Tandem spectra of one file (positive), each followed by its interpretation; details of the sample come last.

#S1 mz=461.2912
"109.1003","9" [C8H13+]; "121.1004","6" [C9H13+]; "143.0870","5"; "147.1160","5" [C11H15+]; "155.0854","9" [C12H11+]; "157.0866","5" [C8H13O3+]; "173.0950","13" [C12H13O+]; "251.1787","34" [C19H23+]; "269.1894","64" [C19H25O+]; "270.1938","6"; "287.2005","100" [C19H27O2+]; "288.2031","8"; "425.2697","8" [C27H37O4+ loss of 2 H2O]; "461.2886","29" [C27H41O6+ (precursor)]
-> Ion C27H41O6+, likely [M+H]+ of C27H40O6; structure open. Likely class: Steroids and steroid derivatives. (p = 0.96).

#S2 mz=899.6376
"414.2997","84" [C26H40NO3+]; "415.3032","9"; "432.3101","100" [C26H42NO4+]; "433.3125","11"; "450.3211","34" [C26H44NO5+]; "451.3245","3"; "899.6282","4" [C52H87N2O10+ (precursor)]
-> Composition C52H87N2O10+; not identified further. Likely class: Steroids and steroid derivatives. (p = 1.00).

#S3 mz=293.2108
"67.0551","43" [C5H7+]; "79.0524","37"; "81.0696","80" [C6H9+]; "83.0857","30" [C6H11+]; "91.0543","54" [C7H7+]; "95.0852","82" [C7H11+]; "105.0683","33" [C8H9+]; "109.1021","48" [C8H13+]; "131.0865","44" [C10H11+]; "133.1008","58" [C10H13+]; "149.0217","89"; "149.1308","39" [C11H17+]; "275.2018","100" [C18H27O2+ loss of H2O]; "293.2108","54" [C18H29O3+ (precursor)]
-> Composition C18H29O3+; not identified further. (p = 1.00).

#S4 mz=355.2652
"81.0698","9" [C6H9+]; "93.0696","7" [C7H9+]; "105.0699","7" [C8H9+]; "107.0855","9" [C8H11+]; "119.0854","7" [C9H11+]; "145.1004","10" [C11H13+]; "147.1160","7" [C11H15+]; "159.1165","9" [C12H15+]; "199.1479","11" [C15H19+]; "213.1643","14" [C16H21+]; "227.1791","6" [C17H23+]; "245.1529","11" [C16H21O2+]; "261.1840","7" [C17H25O2+ loss of C7H10]; "355.2628","100" [C24H35O2+ (precursor)]
-> Composition C24H35O2+; not identified further. Likely class: Steroids and steroid derivatives. (p = 1.00).

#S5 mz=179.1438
"43.0168","28" [C2H3O+]; "57.0316","24"; "69.0708","33" [C5H9+]; "79.0544","39" [C6H7+]; "81.0692","100" [C6H9+ loss of C6H10O]; "83.0471","24"; "91.0530","43" [C7H7+ loss of C5H12O]; "93.0684","53" [C7H9+ loss of C5H10O]; "105.0685","33" [C8H9+ loss of C4H10O]; "121.1019","33" [C9H13+ loss of C3H6O]; "132.9027","25"; "133.0308","39"; "133.9008","24"; "134.9087","24"
-> Composition C12H19O+; not identified further. (p = 0.98).
Chance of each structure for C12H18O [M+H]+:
- 2-cyclohexylidenecyclohexan-1-one, O=C1CCCCC1=C1CCCCC1: 0.10
- Bicyclo[4.3.0]nonan-2-one, 8-isopropylidene-, CC(C)=C1CC2CCCC(=O)C2C1: 0.04
- none of these: 0.86

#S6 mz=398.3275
"60.0813","16" [C3H10N+]; "69.0701","2"; "81.0697","3"; "85.0284","100" [C4H5O2+]; "97.1003","2"; "144.1016","5" [C7H14NO2+]; "219.2082","3"; "237.2215","5" [C16H29O+]; "339.2523","7" [C20H35O4+ loss of C3H9N]; "398.3258","66" [C23H44NO4+ (precursor)]
-> acylcarnitine; CAR 16:1; C23H43NO4; [M+H]+.

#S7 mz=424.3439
"55.0544","2"; "57.0706","2"; "60.0811","20" [C3H10N+]; "67.0549","2"; "69.0701","6" [C5H9+]; "83.0855","6" [C6H11+]; "85.0284","77" [C4H5O2+]; "86.0315","2"; "95.0853","3"; "97.1011","3"; "123.1156","2"; "144.1021","4" [C7H14NO2+]; "245.2269","2"; "424.3415","100" [C25H46NO4+ (precursor)]
-> Composition C25H46NO4+; not identified further. Likely class: Fatty Acyls. (p = 1.00).

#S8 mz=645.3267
"349.1438","2"; "451.2797","5"; "469.2914","81" [C27H42NaO5+]; "470.2965","9"; "511.2982","2"; "645.3241","100" [C33H50NaO11+ (precursor)]
-> Ion C33H50NaO11+, likely [M+Na]+ of C33H50O11; structure open. Likely class: Steroids and steroid derivatives. (p = 0.92).

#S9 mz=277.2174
"55.0547","39" [C4H7+]; "69.0699","28" [C5H9+]; "79.0550","78" [C6H7+]; "81.0695","39" [C6H9+]; "91.0539","29" [C7H7+]; "93.0697","100" [C7H9+]; "95.0856","49" [C7H11+]; "107.0845","61" [C8H11+]; "109.1000","27" [C8H13+]; "119.0857","50" [C9H11+]; "121.1007","41" [C9H13+]; "133.1015","32" [C10H13+]; "135.1150","39"; "147.1160","51" [C11H15+]
-> Composition C18H29O2+; not identified further. Likely class: Fatty Acyls. (p = 1.00).

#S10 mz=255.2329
"43.0546","71" [C3H7+]; "55.0543","73" [C4H7+]; "57.0702","100" [C4H9+]; "69.0699","82" [C5H9+]; "71.0858","62" [C5H11+]; "81.0700","60" [C6H9+]; "83.0858","76" [C6H11+]; "85.1014","31" [C6H13+]; "93.0685","27" [C7H9+]; "95.0854","31" [C7H11+]; "97.0652","35" [C6H9O+]; "97.1007","45" [C7H13+]; "121.1003","23" [C9H13+]; "135.1166","40" [C10H15+]
-> Composition C16H31O2+; not identified further. Likely class: Fatty Acyls. (p = 1.00).

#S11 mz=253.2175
"41.0400","8" [C3H5+]; "43.0181","54" [C2H3O+]; "43.0547","34" [C3H7+]; "55.0543","31" [C4H7+]; "57.0700","20" [C4H9+]; "67.0543","58" [C5H7+]; "69.0704","56" [C5H9+]; "71.0489","24" [C4H7O+]; "81.0698","100" [C6H9+]; "83.0859","39" [C6H11+]; "95.0854","82" [C7H11+]; "97.1005","21" [C7H13+]; "109.1012","43" [C8H13+]; "123.1158","8" [C9H15+]
-> Composition C16H29O2+; not identified further. (p = 1.00).

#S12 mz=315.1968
"43.0548","87" [C3H7+]; "71.0855","83" [C5H11+]; "99.0811","36" [C6H11O+]; "105.0695","25" [C8H9+]; "129.0686","19" [C10H9+]; "151.1121","100" [C10H15O+]; "155.0854","21" [C12H11+]; "159.0781","19"; "171.0811","21" [C12H11O+]; "177.1272","18" [C12H17O+]; "181.1001","22" [C14H13+]; "199.1109","49" [C14H15O+]; "255.1731","20" [C18H23O+ loss of C2H4O2]; "315.1948","32" [C20H27O3+ (precursor)]
-> Composition C20H27O3+; not identified further. (p = 0.99).

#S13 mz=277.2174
"43.0547","26" [C3H7+]; "55.0547","29" [C4H7+]; "67.0543","35" [C5H7+]; "69.0701","18" [C5H9+]; "79.0540","65" [C6H7+]; "81.0701","47" [C6H9+]; "83.0857","20" [C6H11+]; "93.0699","100" [C7H9+]; "95.0858","27" [C7H11+]; "107.0849","71" [C8H11+]; "109.1011","19" [C8H13+]; "121.1011","56" [C9H13+]; "135.1169","42" [C10H15+]; "149.1321","20" [C11H17+]
-> Composition C18H29O2+; not identified further. (p = 1.00).

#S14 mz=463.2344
"85.0285","7" [C4H5O2+]; "113.0237","6" [C5H5O3+]; "141.0184","19" [C6H5O4+]; "165.0911","6" [C10H13O2+]; "191.1063","100" [C12H15O2+]; "192.1090","6"; "205.1222","66" [C13H17O2+]; "217.1222","20" [C14H17O2+]; "231.1365","4" [C15H19O2+]; "245.1519","19" [C16H21O2+]; "269.1895","6" [C19H25O+]; "285.1843","8" [C19H25O2+]; "287.2003","94" [C19H27O2+]; "288.2033","8"
-> Composition C25H35O8+; not identified further. (p = 0.97).

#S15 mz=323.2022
"81.0703","7" [C6H9+]; "91.0545","2"; "105.0697","19" [C8H9+]; "107.0488","4" [C7H7O+]; "117.0696","25" [C9H9+]; "119.0861","2"; "131.0854","100" [C10H11+]; "132.0901","2"; "145.1006","8" [C11H13+]; "163.0755","16" [C10H11O2+]; "173.1326","18" [C13H17+]; "174.1384","2"; "277.1951","5" [C21H25+ loss of CH2O2]
-> Composition C22H27O2+; not identified further. (p = 0.99).

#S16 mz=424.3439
"60.0809","19" [C3H10N+]; "69.0699","13" [C5H9+]; "85.0286","91" [C4H5O2+]; "95.0869","5" [C7H11+]; "97.1019","4" [C7H13+]; "98.1047","5"; "144.1016","11" [C7H14NO2+]; "165.1530","5"; "194.0251","4"; "205.1572","4" [C14H21O+]; "214.0420","4"; "289.0477","5"; "365.1366","4"; "424.3416","100" [C25H46NO4+ (precursor)]
-> Composition C25H46NO4+; not identified further. Likely class: Fatty Acyls. (p = 1.00).

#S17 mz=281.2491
"43.0189","25" [C2H3O+]; "55.0545","96" [C4H7+]; "57.0348","30" [C3H5O+]; "57.0699","100" [C4H9+]; "67.0542","43" [C5H7+]; "71.0862","67" [C5H11+]; "81.0694","75" [C6H9+]; "83.0852","64" [C6H11+]; "93.0691","29" [C7H9+]; "95.0851","40" [C7H11+]; "97.1009","34" [C7H13+]; "99.0436","34" [C5H7O2+]; "109.1016","52" [C8H13+]; "135.1159","30" [C10H15+]
-> Composition C18H33O2+; not identified further. Likely class: Fatty Acyls. (p = 1.00).

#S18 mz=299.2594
"43.0550","20" [C3H7+]; "55.0548","36" [C4H7+]; "57.0703","57" [C4H9+]; "67.0546","18" [C5H7+]; "69.0700","44" [C5H9+]; "71.0858","100" [C5H11+]; "81.0698","59" [C6H9+]; "83.0857","50" [C6H11+]; "85.1011","30" [C6H13+]; "95.0852","74" [C7H11+]; "97.1005","47" [C7H13+]; "107.0857","19" [C8H11+]; "109.1012","24" [C8H13+]; "155.1424","18" [C10H19O+]
-> Composition C18H35O3+; not identified further. Likely class: Fatty Acyls. (p = 1.00).

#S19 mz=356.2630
"55.0542","27" [C4H7+]; "67.0549","72" [C5H7+]; "69.0698","47" [C5H9+]; "81.0696","100" [C6H9+]; "83.0845","24" [C6H11+]; "87.0258","40" [C4H7S+]; "95.0856","92" [C7H11+]; "101.0428","26" [C5H9S+]; "109.1015","56" [C8H13+]; "121.1000","25" [C9H13+]; "135.1168","28" [C10H15+]; "137.1330","32" [C10H17+]; "157.1044","53" [C9H17S+]; "339.2374","56" [C20H35O2S+ loss of NH3]
-> Formula only (level 4): C20H37NO2S, [M+H]+.

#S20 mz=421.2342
"105.0686","2"; "109.1007","3" [C8H13+]; "146.9818","27" [C2H5NaO4P+]; "203.0442","12" [C6H13NaO4P+]; "221.0529","9"; "244.0174","3"; "261.1490","3"; "265.2128","2" [C15H30NaO2+]; "287.1984","4"; "321.1448","50" [C12H27NaO6P+]; "353.8188","3"; "367.2979","3"; "403.2758","3"; "421.2337","100" [C18H39NaO7P+ (precursor)]
-> Ion C18H39NaO7P+, likely [M+Na]+ of C18H39O7P; structure open. Likely class: Organic phosphoric acids and derivatives. (p = 0.93).
Chance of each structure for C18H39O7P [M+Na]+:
- Tri(butoxyethyl)phosphate, CCCCOCCOP(=O)(OCCOCCCC)OCCOCCCC: 0.16
- none of these: 0.84

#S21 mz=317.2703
"43.0540","27"; "57.0702","100" [C4H9+]; "69.0701","79" [C5H9+]; "71.0859","44" [C5H11+]; "81.0697","71" [C6H9+]; "83.0855","58" [C6H11+]; "95.0857","56" [C7H11+]; "97.0651","19"; "97.1004","69" [C7H13+]; "107.0838","18"; "109.1007","47" [C8H13+]; "141.1278","18"; "155.1430","28"; "161.1308","20"
-> [M+H]+ of C18H36O4. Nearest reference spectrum 9,10-Dihydroxystearic acid, OC(CCCCCCCC(=O)O)C(O)CCCCCCCC; the fit is partial, so an isomer is as likely. Chain, branch and double-bond positions are not determined. Class: Lipids and lipid-like molecules / Fatty Acyls. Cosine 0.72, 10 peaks.

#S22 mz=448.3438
"60.0812","24" [C3H10N+]; "67.0542","6" [C5H7+]; "69.0702","5" [C5H9+]; "81.0701","8" [C6H9+]; "85.0283","46" [C4H5O2+]; "93.0701","3" [C7H9+]; "95.0852","10" [C7H11+]; "107.0853","4" [C8H11+]; "109.1000","5" [C8H13+]; "121.1012","3" [C9H13+]; "144.1013","4" [C7H14NO2+]; "147.1169","4" [C11H15+]; "157.0490","3" [C7H9O4+]; "448.3413","100" [C27H46NO4+ (precursor)]
-> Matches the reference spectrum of CAR 20:4: C27H45NO4, ion [M+H]+. Compound class: acylcarnitine.

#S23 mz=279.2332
"55.0545","9" [C4H7+]; "67.0546","100" [C5H7+]; "69.0695","9" [C5H9+]; "81.0697","99" [C6H9+]; "83.0850","8" [C6H11+]; "93.0703","7" [C7H9+]; "95.0488","8" [C6H7O+]; "95.0855","95" [C7H11+]; "109.1007","58" [C8H13+]; "121.1011","6" [C9H13+]; "123.1165","22" [C9H15+]; "133.0996","7" [C10H13+]; "149.0220","7"; "219.1729","19" [C15H23O+ loss of C3H8O]
-> Composition C18H31O2+; not identified further. Likely class: Fatty Acyls. (p = 1.00).

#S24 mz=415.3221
"83.0861","14" [C6H11+]; "97.1007","52" [C7H13+]; "119.0855","21" [C9H11+]; "133.1004","16" [C10H13+]; "147.1177","13" [C11H15+]; "159.1161","24" [C12H15+]; "213.1637","11" [C16H21+]; "253.1948","41" [C19H25+]; "255.2095","31" [C19H27+]; "271.2050","100" [C19H27O+]; "351.3036","66" [C26H39+ loss of CH2O2 + H2O]; "369.3145","49" [C26H41O+ loss of CH2O2]; "397.3098","19" [C27H41O2+ loss of H2O]; "415.3189","20" [C27H43O3+ (precursor)]
-> Composition C27H43O3+; not identified further. (p = 1.00).

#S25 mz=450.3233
"76.0394","14" [C2H6NO2+]; "135.1166","3" [C10H15+]; "158.0810","10" [C7H12NO3+]; "161.1320","4" [C12H17+]; "175.1478","6" [C13H19+]; "189.1631","4" [C14H21+]; "201.1628","9" [C15H21+]; "215.1787","6" [C16H23+]; "238.1430","4" [C13H20NO3+]; "252.1585","3" [C14H22NO3+]; "321.2571","12" [C24H33+]; "339.2683","25" [C24H35O+]; "414.2998","100" [C26H40NO3+ loss of 2 H2O]; "415.3028","13"
-> [M+H]+ of Glycoursodeoxycholic acid (C26H43NO5); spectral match. CC(CCC(=O)NCC(=O)O)C1CCC2C3C(O)CC4CC(O)CCC4(C)C3CCC12C Alternative with the same formula: glycodeoxycholic acid (CC(CCC(=O)NCC(=O)O)C1CCC2C3CCC4CC(O)CCC4(C)C3CC(O)C12C). Belongs to Lipids and lipid-like molecules > Steroids and steroid derivatives.

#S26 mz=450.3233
"76.0394","13" [C2H6NO2+]; "135.1165","4" [C10H15+]; "147.1168","4"; "158.0803","6" [C7H12NO3+]; "211.1477","4"; "215.1791","8" [C16H23+]; "229.1581","4"; "252.1590","4"; "278.1749","3"; "321.2571","15" [C24H33+]; "339.2679","30" [C24H35O+]; "340.2708","4"; "414.2999","100" [C26H40NO3+ loss of 2 H2O]; "415.3025","14"
-> [M+H]+ of C26H43NO5: Glycoursodeoxycholic acid, CC(CCC(=O)NCC(=O)O)C1CCC2C3C(O)CC4CC(O)CCC4(C)C3CCC12C, or an isomer much like it. Likely class: Steroids and steroid derivatives. (p = 0.97).
Chance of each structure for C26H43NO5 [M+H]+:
- glycodeoxycholic acid, CC(CCC(=O)NCC(=O)O)C1CCC2C3CCC4CC(O)CCC4(C)C3CC(O)C12C: 0.30
- Glycoursodeoxycholic acid, CC(CCC(=O)NCC(=O)O)C1CCC2C3C(O)CC4CC(O)CCC4(C)C3CCC12C: 0.11
- none of these: 0.59

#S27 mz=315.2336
"43.0546","77" [C3H7+]; "87.0435","72" [C4H7O2+]; "91.0549","43" [C7H7+]; "95.0847","41" [C7H11+]; "117.0695","43" [C9H9+]; "129.0701","69" [C10H9+]; "143.0846","34" [C11H11+]; "157.1013","75" [C12H13+]; "171.1148","36"; "185.1315","54" [C14H17+]; "199.1126","54" [C14H15O+]; "213.1254","41" [C15H17O+]; "241.1950","85" [C18H25+ loss of C3H6O2]; "315.2317","100" [C21H31O2+ (precursor)]
-> Composition C21H31O2+; not identified further. (p = 0.99).

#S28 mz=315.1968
"43.0549","86" [C3H7+]; "71.0856","80" [C5H11+]; "81.0337","22" [C5H5O+]; "99.0803","22" [C6H11O+]; "117.0696","29" [C9H9+]; "143.0858","19" [C11H11+]; "145.0648","25" [C10H9O+]; "151.1114","100" [C10H15O+]; "157.1020","22" [C12H13+]; "181.0981","26"; "199.1114","26" [C14H15O+]; "201.1284","21" [C14H17O+]; "255.1739","32" [C18H23O+ loss of C2H4O2]; "315.1939","28" [C20H27O3+ (precursor)]
-> Composition C20H27O3+; not identified further. (p = 0.99).

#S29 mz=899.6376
"138.0513","4"; "414.3005","72" [C26H40NO3+]; "415.2982","6"; "432.2670","4" [C32H34N+]; "432.3111","78" [C26H42NO4+]; "433.3131","8"; "450.3197","100" [C26H44NO5+]; "451.3247","17"; "464.2859","3"; "835.4076","6"; "840.6962","3"; "844.1461","4"; "854.9213","5"; "899.6351","4" [C52H87N2O10+ (precursor)]
-> Composition C52H87N2O10+; not identified further. Likely class: Steroids and steroid derivatives. (p = 1.00).

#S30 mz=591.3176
"45.0331","1"; "89.0590","2"; "107.9942","2"; "162.9971","2"; "199.0202","12" [C6H8NaO6+]; "200.0242","2"; "217.0311","4" [C6H10NaO7+]; "260.2057","1"; "397.2696","2"; "415.2823","62" [C24H40NaO4+]; "416.2815","8"; "513.2513","2"; "573.2958","2"; "591.3126","100" [C30H48NaO10+ (precursor)]
-> Ion C30H48NaO10+, likely [M+Na]+ of C30H48O10; structure open. Likely class: Steroids and steroid derivatives. (p = 0.94).
Chance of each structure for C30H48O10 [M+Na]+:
- chenodeoxycholoyl-24-O-(beta-glucuronate), CC(CCC(=O)OC1OC(C(=O)O)C(O)C(O)C1O)C1CCC2C3C(O)CC4CC(O)CCC4(C)C3CCC12C: 0.18
- hyodeoxycholate 6-O-(beta-glucuronate), CC(CCC(=O)O)C1CCC2C3CC(OC4OC(C(=O)O)C(O)C(O)C4O)C4CC(O)CCC4(C)C3CCC12C: 0.10
- CC(CCC(=O)O)C1CCC2C3C(O)CC4CC(OC5OC(C(=O)O)C(O)C(O)C5O)CCC4(C)C3CCC12C: 0.07
- deoxycholoyl-24-O-(beta-glucuronate), CC(CCC(=O)OC1OC(C(=O)O)C(O)C(O)C1O)C1CCC2C3CCC4CC(O)CCC4(C)C3CC(O)C12C: 0.07
- none of these: 0.58

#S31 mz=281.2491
"43.0544","36" [C3H7+]; "55.0548","33" [C4H7+]; "57.0701","100" [C4H9+]; "67.0543","37" [C5H7+]; "69.0701","74" [C5H9+]; "71.0852","21" [C5H11+]; "83.0857","61" [C6H11+]; "85.1015","31" [C6H13+]; "95.0854","65" [C7H11+]; "97.1011","30" [C7H13+]; "105.0699","23" [C8H9+]; "109.1007","56" [C8H13+]; "121.1015","20" [C9H13+]; "135.1169","20" [C10H15+]
-> Formula only (level 4): ion C18H33O2+; adduct uncertain.

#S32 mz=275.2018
"67.0547","50" [C5H7+]; "79.0541","47" [C6H7+]; "81.0700","72" [C6H9+]; "91.0540","100" [C7H7+]; "93.0703","60" [C7H9+]; "95.0853","38" [C7H11+]; "105.0702","28" [C8H9+]; "119.0852","65" [C9H11+]; "131.0848","50" [C10H11+]; "133.1010","93" [C10H13+]; "145.1004","44" [C11H13+]; "147.1157","56" [C11H15+]; "159.1168","43" [C12H15+]; "275.1988","76" [C18H27O2+ (precursor)]
-> Composition C18H27O2+; not identified further. Likely class: Fatty Acyls. (p = 1.00).

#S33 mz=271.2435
"57.0701","35" [C4H9+]; "81.0695","44" [C6H9+]; "95.0859","51" [C7H11+]; "107.0857","51" [C8H11+]; "109.1009","52" [C8H13+]; "119.0847","42" [C9H11+]; "121.0994","38"; "145.1003","30" [C11H13+]; "147.1187","38"; "149.1310","33" [C11H17+]; "159.1174","29" [C12H15+]; "163.1476","50" [C12H19+]; "175.1476","56" [C13H19+ loss of C7H12]; "271.2415","100" [C20H31+ (precursor)]
-> Composition C20H31+; not identified further. (p = 1.00).

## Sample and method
Species: Homo sapiens
Instrument: 6545 Q-TOF LC/MS
Study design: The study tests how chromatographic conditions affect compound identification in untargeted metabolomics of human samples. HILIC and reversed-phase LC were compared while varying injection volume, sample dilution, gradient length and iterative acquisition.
Sample: dose: 25 uL injection
Data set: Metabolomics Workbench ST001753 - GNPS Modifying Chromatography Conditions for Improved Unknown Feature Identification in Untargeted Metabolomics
